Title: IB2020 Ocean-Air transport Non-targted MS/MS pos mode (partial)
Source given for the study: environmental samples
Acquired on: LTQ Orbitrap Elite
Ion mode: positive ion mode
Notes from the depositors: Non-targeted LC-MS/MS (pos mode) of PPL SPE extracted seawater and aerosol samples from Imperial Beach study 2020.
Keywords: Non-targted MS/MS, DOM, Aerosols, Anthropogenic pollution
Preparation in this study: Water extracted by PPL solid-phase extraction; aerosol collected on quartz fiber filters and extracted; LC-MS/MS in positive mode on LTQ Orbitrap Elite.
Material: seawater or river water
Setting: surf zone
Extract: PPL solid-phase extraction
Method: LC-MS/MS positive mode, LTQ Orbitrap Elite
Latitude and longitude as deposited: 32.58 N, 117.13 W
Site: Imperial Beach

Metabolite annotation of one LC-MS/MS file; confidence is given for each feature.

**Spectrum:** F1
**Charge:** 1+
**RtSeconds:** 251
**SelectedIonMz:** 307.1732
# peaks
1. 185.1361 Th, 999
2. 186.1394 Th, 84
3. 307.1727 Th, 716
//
Unknown.

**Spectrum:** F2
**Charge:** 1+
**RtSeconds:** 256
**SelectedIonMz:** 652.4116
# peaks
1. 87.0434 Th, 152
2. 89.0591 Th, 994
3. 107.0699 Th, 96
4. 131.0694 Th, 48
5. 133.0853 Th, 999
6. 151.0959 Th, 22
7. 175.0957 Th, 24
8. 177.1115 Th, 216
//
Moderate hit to HO-PEG14-OH, OCCOCCOCCOCCOCCOCCOCCOCCOCCOCCOCCOCCOCCOCCO; C28H58O15 as [M+NH4]+. The formula is firmer than the structure.

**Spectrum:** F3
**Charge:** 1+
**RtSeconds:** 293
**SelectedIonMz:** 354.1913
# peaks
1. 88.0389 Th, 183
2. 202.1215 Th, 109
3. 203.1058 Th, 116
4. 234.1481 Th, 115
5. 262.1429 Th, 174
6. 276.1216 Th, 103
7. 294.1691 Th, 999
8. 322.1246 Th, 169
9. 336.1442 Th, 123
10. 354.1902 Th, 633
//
Ion C18H28NO6+, likely [M+H]+ of C18H27NO6; structure open.
Structure candidates for C18H27NO6 [M+H]+, most likely first: COC(=O)CC1C(C(C)=CC=CC(C)C(=O)OC)CNC1C(=O)OC (in silico) (0.12); something else (0.88)

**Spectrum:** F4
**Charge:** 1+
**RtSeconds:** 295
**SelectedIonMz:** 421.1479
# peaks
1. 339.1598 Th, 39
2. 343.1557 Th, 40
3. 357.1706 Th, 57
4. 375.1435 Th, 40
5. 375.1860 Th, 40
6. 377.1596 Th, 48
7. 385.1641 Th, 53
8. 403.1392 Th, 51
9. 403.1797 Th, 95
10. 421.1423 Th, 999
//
Unknown.

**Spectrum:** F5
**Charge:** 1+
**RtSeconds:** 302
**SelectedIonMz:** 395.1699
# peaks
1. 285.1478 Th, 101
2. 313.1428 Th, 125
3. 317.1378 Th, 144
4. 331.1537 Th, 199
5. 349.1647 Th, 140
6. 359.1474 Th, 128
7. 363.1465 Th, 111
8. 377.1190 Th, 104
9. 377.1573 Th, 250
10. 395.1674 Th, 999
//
Ion C20H27O8+, likely [M+H]+ of C20H26O8; structure open.

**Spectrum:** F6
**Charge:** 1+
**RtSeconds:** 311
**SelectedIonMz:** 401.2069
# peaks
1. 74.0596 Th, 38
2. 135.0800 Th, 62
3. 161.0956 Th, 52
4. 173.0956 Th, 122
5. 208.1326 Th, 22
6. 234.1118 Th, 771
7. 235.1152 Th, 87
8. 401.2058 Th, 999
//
Ion C22H29N2O5+, likely [M+H]+ of C22H28N2O5; structure open.
Structure candidates for C22H28N2O5 [M+H]+, most likely first: CC(Cc1ccc(OCC2CNC(=O)O2)cc1)NCC(O)COc1ccccc1 (in silico) (0.20); something else (0.80)

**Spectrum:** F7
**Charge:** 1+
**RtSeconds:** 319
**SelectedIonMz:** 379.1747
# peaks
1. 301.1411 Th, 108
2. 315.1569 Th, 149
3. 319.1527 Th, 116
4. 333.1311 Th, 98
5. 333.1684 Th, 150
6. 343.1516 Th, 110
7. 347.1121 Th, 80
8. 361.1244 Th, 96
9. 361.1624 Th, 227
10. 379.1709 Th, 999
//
No annotation.

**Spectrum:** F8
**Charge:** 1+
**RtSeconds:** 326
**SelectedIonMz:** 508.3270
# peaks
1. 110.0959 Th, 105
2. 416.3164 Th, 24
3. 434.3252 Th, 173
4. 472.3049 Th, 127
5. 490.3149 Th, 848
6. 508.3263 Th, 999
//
The ion is C28H46NO7+.
